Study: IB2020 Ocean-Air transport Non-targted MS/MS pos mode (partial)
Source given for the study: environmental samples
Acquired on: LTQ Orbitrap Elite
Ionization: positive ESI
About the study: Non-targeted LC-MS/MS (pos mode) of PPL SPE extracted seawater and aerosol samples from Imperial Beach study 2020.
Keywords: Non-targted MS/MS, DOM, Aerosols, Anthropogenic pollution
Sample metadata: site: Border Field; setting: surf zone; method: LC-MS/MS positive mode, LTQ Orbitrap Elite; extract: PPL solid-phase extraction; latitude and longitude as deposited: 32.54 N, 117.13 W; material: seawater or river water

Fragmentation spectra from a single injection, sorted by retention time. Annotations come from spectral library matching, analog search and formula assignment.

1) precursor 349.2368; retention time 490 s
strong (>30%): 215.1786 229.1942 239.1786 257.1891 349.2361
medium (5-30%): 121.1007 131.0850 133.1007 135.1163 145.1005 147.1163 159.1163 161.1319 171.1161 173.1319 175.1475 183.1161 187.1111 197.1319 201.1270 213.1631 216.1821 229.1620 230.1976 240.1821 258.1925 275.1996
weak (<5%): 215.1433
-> C21H33O4+; most likely C21H32O4 as [M+H]+. No structure assigned.
Fragment ions: m/z 121.1007 C9H13+; m/z 131.0850 C10H11+; m/z 133.1007 C10H13+; m/z 135.1163 C10H15+; m/z 145.1005 C11H13+; m/z 147.1163 C11H15+; m/z 159.1163 C12H15+; m/z 161.1319 C12H17+; m/z 171.1161 C13H15+; m/z 173.1319 C13H17+; m/z 175.1475 C13H19+; m/z 183.1161 C14H15+; m/z 187.1111 C13H15O+; m/z 201.1270 C14H17O+; m/z 213.1631 C16H21+; m/z 215.1786 C16H23+; m/z 229.1942 C17H25+; m/z 239.1786 C18H23+; m/z 257.1891 C18H25O+ loss of C3H8O3; m/z 275.1996 C18H27O2+ loss of C3H6O2; m/z 349.2361 C21H33O4+ (precursor)

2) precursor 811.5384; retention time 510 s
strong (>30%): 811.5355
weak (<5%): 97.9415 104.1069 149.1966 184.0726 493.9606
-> Unknown.

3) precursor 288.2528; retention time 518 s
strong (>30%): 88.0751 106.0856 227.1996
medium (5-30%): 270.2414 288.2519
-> [M+H]+, C16H33NO3, C(CCCCC)CCCCCC(=O)N(CCO)CCO, Lauryl diethanolamide [level 2] The spectrum does not place double bonds or branches. (Lipids and lipid-like molecules > Fatty Acyls).
Fragment ions: m/z 88.0751 C4H10NO+; m/z 106.0856 C4H12NO2+; m/z 227.1996 C14H27O2+ loss of C2H7NO; m/z 270.2414 C16H32NO2+ loss of H2O; m/z 288.2519 C16H34NO3+ (precursor)

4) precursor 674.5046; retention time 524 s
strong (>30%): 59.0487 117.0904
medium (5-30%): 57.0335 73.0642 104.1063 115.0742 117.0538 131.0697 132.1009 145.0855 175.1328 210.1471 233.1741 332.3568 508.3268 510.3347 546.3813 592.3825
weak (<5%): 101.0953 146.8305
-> Ion formula C33H72NO12+; adduct and structure open. Class: Organooxygen compounds.
Fragment ions: m/z 57.0335 C3H5O+; m/z 59.0487 C3H7O+; m/z 73.0642 C4H9O+; m/z 101.0953 C6H13O+; m/z 115.0742 C6H11O2+; m/z 117.0538 C5H9O3+; m/z 117.0904 C6H13O2+; m/z 131.0697 C6H11O3+; m/z 145.0855 C7H13O3+; m/z 175.1328 C9H19O3+; m/z 210.1471 C12H20NO2+; m/z 233.1741 C12H25O4+

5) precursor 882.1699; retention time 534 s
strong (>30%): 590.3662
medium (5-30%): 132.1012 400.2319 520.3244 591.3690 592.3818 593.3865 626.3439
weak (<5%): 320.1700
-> No annotation.

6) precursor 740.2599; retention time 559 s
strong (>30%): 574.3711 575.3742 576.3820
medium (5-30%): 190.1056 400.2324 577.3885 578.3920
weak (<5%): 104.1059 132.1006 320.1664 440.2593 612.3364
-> Unknown.

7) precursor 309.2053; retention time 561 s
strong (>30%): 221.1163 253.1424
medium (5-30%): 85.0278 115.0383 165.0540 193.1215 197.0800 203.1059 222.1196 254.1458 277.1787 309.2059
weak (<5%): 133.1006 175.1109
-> C18H29O4+; most likely C18H28O4 as [M+H]+. No structure assigned.
Fragment ions: m/z 85.0278 C4H5O2+; m/z 115.0383 C5H7O3+; m/z 133.1006 C10H13+; m/z 165.0540 C9H9O3+; m/z 175.1109 C12H15O+; m/z 193.1215 C12H17O2+; m/z 197.0800 C10H13O4+; m/z 221.1163 C13H17O3+ loss of C5H12O; m/z 253.1424 C14H21O4+ loss of C4H8; m/z 277.1787 C17H25O3+ loss of CH4O; m/z 309.2059 C18H29O4+ (precursor)

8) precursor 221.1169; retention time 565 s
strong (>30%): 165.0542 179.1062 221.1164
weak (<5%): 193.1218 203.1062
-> Ion formula C13H17O3+; adduct and structure open.
Fragment ions: m/z 165.0542 C9H9O3+ loss of C4H8; m/z 179.1062 C11H15O2+ loss of C2H2O; m/z 193.1218 C12H17O2+ loss of CO; m/z 203.1062 C13H15O2+ loss of H2O; m/z 221.1164 C13H17O3+ (precursor)

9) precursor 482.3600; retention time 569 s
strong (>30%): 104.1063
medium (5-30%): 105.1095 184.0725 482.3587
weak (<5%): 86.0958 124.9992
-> Lipid LPC O-16:0 (C24H52NO6P, [M+H]+), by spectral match. (ether lysophosphatidylcholine).
Fragment ions: m/z 86.0958 C5H12N+; m/z 104.1063 C5H14NO+; m/z 124.9992 C2H6O4P+; m/z 184.0725 C5H15NO4P+; m/z 482.3587 C24H53NO6P+ (precursor)

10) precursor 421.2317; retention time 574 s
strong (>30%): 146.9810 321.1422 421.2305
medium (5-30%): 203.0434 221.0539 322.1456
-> C18H39NaO7P+; most likely C18H39O7P as [M+Na]+. No structure assigned. Class: Organic phosphoric acids and derivatives.
Fragment ions: m/z 146.9810 C2H5NaO4P+; m/z 203.0434 C6H13NaO4P+; m/z 221.0539 C6H15NaO5P+; m/z 321.1422 C12H27NaO6P+; m/z 421.2305 C18H39NaO7P+ (precursor)
Chance of each structure for C18H39O7P [M+Na]+: Tri(butoxyethyl)phosphate, CCCCOCCOP(=O)(OCCOCCCC)OCCOCCCC (17%); other (83%)

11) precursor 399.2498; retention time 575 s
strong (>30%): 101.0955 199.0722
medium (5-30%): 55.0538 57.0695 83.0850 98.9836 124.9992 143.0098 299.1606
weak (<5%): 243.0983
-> Putatively Tri(butoxyethyl)phosphate (C18H39O7P, [M+H]+): CCCCOCCOP(=O)(OCCOCCCC)OCCOCCCC. Compound class: Organic acids and derivatives > Organic phosphoric acids and derivatives.
Fragment ions: m/z 57.0695 C4H9+; m/z 83.0850 C6H11+; m/z 98.9836 H4O4P+; m/z 101.0955 C6H13O+; m/z 124.9992 C2H6O4P+; m/z 143.0098 C2H8O5P+; m/z 199.0722 C6H16O5P+; m/z 243.0983 C8H20O6P+; m/z 299.1606 C12H28O6P+

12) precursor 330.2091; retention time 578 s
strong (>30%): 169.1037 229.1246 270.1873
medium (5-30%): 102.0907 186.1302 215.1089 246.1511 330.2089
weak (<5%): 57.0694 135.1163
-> C17H32NO3S+; most likely C17H31NO3S as [M+H]+. No structure assigned. Class: Carboxylic acids and derivatives.
Fragment ions: m/z 57.0694 C4H9+; m/z 102.0907 C5H12NO+; m/z 135.1163 C10H15+; m/z 169.1037 C10H17S+; m/z 186.1302 C10H20NS+; m/z 215.1089 C11H19O2S+; m/z 229.1246 C12H21O2S+; m/z 246.1511 C12H24NO2S+ loss of C5H8O; m/z 270.1873 C15H28NOS+ loss of C2H4O2; m/z 330.2089 C17H32NO3S+ (precursor)
